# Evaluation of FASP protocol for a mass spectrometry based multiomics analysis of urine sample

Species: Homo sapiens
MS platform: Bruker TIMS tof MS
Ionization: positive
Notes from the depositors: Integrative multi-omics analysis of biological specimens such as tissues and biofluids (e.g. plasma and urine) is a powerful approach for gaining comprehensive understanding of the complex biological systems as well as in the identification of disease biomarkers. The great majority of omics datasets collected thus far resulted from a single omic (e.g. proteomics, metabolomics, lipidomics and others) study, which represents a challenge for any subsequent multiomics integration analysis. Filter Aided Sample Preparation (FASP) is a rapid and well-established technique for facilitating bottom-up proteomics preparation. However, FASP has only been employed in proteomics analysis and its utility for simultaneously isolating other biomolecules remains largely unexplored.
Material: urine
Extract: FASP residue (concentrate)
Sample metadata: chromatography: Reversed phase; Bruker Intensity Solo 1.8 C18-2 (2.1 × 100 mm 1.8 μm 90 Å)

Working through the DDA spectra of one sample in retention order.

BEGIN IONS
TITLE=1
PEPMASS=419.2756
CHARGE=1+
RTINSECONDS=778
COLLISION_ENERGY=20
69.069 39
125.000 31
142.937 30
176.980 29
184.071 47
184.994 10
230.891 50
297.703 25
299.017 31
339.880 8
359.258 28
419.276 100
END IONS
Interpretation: No annotation.

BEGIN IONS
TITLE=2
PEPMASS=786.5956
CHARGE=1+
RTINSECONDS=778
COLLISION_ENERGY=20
124.999 4 C2H6O4P+
184.072 100 C5H15NO4P+
784.579 4
786.598 9 precursor
END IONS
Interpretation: PC 36:2, C44H84NO8P, [M+H]+; phosphatidylcholine by its class-specific fragments.

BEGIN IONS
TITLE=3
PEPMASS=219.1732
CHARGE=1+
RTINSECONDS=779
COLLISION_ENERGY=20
42.904 8
55.053 50 C4H7+ loss of C11H16O
67.053 100 C5H7+ loss of C10H16O
69.070 31 C5H9+ loss of C10H14O
END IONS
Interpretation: The ion is C15H23O+.

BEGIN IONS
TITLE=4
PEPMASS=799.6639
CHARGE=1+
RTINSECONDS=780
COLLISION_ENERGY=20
60.081 5 C3H10N+
124.999 5 C2H6O4P+
146.981 4
184.073 100 C5H15NO4P+
186.078 5
195.001 5
220.954 4
274.114 6
375.799 5
512.202 5
731.149 6
779.606 4
780.547 7
797.543 5
799.666 9 precursor
END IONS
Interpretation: [M+H]+ of SM 41:2;O2, C46H91N2O6P.

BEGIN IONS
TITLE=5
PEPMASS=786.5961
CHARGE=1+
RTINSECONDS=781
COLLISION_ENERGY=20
184.072 100 C5H15NO4P+
185.076 5
784.576 5
786.598 11 precursor
END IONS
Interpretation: Level 3: PC 36:2 | C44H84NO8P | [M+H]+.

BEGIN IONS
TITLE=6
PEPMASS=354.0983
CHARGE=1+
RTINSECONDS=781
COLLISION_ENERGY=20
45.034 9 C2H5O+
69.075 5
86.095 8 C5H12N+
115.053 42 C9H7+
123.043 19 C7H7O2+
133.064 11 C9H9O+
143.048 7 C10H7O+
147.043 13 C9H7O2+
160.052 6
161.059 15 C10H9O2+ loss of C6H11NO4S
171.044 7 C11H7O2+ loss of C5H13NO4S
184.073 5
189.053 36 C11H9O3+ loss of C5H11NO3S
190.056 11
274.143 100 C16H20NO3+ loss of SO3
275.147 18
291.217 5
354.099 41 precursor
END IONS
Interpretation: Ion C16H20NO6S+, likely [M+H]+ of C16H19NO6S; structure open.

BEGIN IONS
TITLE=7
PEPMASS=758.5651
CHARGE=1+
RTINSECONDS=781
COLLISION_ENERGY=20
125.000 10 C2H6O4P+
184.072 100 C5H15NO4P+
185.078 7
186.077 5
758.565 25 precursor
END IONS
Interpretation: PC 34:2, C42H80NO8P, [M+H]+; phosphatidylcholine by its class-specific fragments.

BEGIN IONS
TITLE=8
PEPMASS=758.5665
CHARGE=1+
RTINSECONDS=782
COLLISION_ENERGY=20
124.999 5 C2H6O4P+
184.072 100 C5H15NO4P+
758.565 41 precursor
END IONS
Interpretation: [M+H]+ of PC 34:2, C42H80NO8P (rule-based lipid annotation). Sum composition; the individual chains are not resolved.

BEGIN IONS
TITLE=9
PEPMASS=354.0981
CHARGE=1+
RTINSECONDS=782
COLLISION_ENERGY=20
45.033 10 C2H5O+
69.070 8 C5H9+
73.027 6 C3H5O2+
86.095 11 C5H12N+
115.054 17 C9H7+
123.044 9 C7H7O2+
133.064 11 C9H9O+
143.048 12 C10H7O+
147.043 7 C9H7O2+
161.056 9
171.042 6
184.072 6
189.054 33 C11H9O3+ loss of C5H11NO3S
190.057 8
269.011 6 C11H9O6S+ loss of C5H11N
274.143 100 C16H20NO3+ loss of SO3
275.145 23
354.098 42 precursor
END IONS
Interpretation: Ion C16H20NO6S+, likely [M+H]+ of C16H19NO6S; structure open.

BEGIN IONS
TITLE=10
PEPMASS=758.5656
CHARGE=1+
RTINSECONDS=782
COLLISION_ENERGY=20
124.998 6 C2H6O4P+
184.073 100 C5H15NO4P+
758.564 25 precursor
END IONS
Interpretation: phosphatidylcholine; PC 34:2; C42H80NO8P; [M+H]+.

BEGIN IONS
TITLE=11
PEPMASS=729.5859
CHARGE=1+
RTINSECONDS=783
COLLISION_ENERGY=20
57.070 11 C4H9+
98.982 8
123.115 9
135.115 8
144.065 4 C6H10NO3+
159.120 10
184.072 100 C5H15NO4P+
204.084 7
264.267 18 C18H34N+
280.231 8
283.278 13
290.085 4
377.266 5
390.272 8
727.571 7
727.784 10
729.584 8 precursor
END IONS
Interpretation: Fragments are those of a sphingomyelin. Mass fits SM 36:2;O2, C41H81N2O6P, as [M+H]+.

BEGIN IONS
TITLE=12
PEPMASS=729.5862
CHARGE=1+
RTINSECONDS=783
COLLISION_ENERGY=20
60.081 8 C3H10N+
151.110 6 C10H15O+
166.063 5 C5H13NO3P+
184.072 100 C5H15NO4P+
184.109 6 C6H19NO3P+
185.079 9
186.078 5
188.057 5
204.090 6
252.267 7
274.121 6
281.146 9
337.277 6
388.204 6
496.089 6
589.587 5 C40H77O2+ loss of CH5N2O4P
625.604 5
729.589 29 precursor
END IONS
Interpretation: SM 36:2;O2, C41H81N2O6P, [M+H]+; sphingomyelin by its class-specific fragments.

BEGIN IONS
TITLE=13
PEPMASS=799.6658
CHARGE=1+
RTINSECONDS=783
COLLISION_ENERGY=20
124.999 11 C2H6O4P+
163.033 4
184.072 100 C5H15NO4P+
185.077 14
274.137 7
364.983 6
523.262 4
613.369 5
726.558 5
732.749 6
747.491 4
780.549 5
781.551 7
790.607 5
797.761 9
799.673 11 precursor
END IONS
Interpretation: Lipid: SM 41:2;O2 (C46H91N2O6P, [M+H]+).

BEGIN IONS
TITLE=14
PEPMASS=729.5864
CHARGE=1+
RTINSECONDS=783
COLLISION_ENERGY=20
56.050 7 C3H6N+
60.082 9
170.082 7
184.072 100 C5H15NO4P+
185.073 11
264.268 11 C18H34N+
296.123 10
469.313 5
545.505 6
563.264 10
703.576 4
727.577 4
729.588 18 precursor
END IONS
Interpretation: SM 36:2;O2, C41H81N2O6P, [M+H]+; sphingomyelin by its class-specific fragments. Only the total of carbons and double bonds is known.

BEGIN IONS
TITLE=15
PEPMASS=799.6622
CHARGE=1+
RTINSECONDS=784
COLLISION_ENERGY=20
124.999 7 C2H6O4P+
184.073 100 C5H15NO4P+
184.131 5
185.073 5
318.106 4
464.394 6
500.108 4
628.360 6
675.734 8
772.347 6
782.564 10
783.568 10
787.600 5
799.659 33 precursor
END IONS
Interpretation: SM 41:2;O2, C46H91N2O6P, [M+H]+; sphingomyelin by its class-specific fragments.

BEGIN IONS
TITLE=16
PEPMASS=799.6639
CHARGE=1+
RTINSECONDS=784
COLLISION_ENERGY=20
98.986 7
184.072 100 C5H15NO4P+
195.000 4
264.268 6 C18H34N+
458.231 5
780.534 5
780.555 5
799.664 4 precursor
END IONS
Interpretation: Level 3: SM 41:2;O2 | C46H91N2O6P | [M+H]+.

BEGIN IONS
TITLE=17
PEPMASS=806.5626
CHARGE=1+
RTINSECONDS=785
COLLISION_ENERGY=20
84.082 13
110.106 21
124.999 12 C2H6O4P+
184.072 100 C9H12O4+•
200.861 12
369.350 8 C27H45+
545.417 9 C34H57O5+
600.501 10
619.605 10
622.555 8 C42H72NO2+ loss of C4H9O6P
623.499 9
625.514 9 C34H74O7P+ loss of C12H7NO
626.588 9
652.603 22 C44H78NO2+ loss of C2H3O6P
750.555 13 C44H79O7P+•
751.516 9
794.541 8
806.564 47 precursor
END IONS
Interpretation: Fragments are those of a phosphatidylcholine. Mass fits PC 38:6, C46H80NO8P, as [M+H]+. Sum composition; the individual chains are not resolved.

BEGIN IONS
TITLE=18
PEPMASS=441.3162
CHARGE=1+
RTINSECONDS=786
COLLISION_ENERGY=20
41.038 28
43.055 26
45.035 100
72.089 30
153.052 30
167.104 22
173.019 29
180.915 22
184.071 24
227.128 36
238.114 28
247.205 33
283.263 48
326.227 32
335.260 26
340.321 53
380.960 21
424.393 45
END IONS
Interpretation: Unassigned.

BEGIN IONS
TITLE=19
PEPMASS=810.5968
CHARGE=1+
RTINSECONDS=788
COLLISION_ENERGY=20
125.000 7 C2H6O4P+
146.980 6
184.072 100 C5H15NO4P+
185.076 5
627.527 5
634.605 6
810.600 8 precursor
END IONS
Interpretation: Ion C46H85NO8P+, likely [M+H]+ of C46H84NO8P; structure open. Likely class: Glycerophospholipids.

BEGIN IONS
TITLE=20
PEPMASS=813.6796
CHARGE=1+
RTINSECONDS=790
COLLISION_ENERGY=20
184.072 100 C5H15NO4P+
813.678 17 precursor
END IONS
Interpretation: Fragments are those of a sphingomyelin. Mass fits SM 42:2;O2, C47H93N2O6P, as [M+H]+.
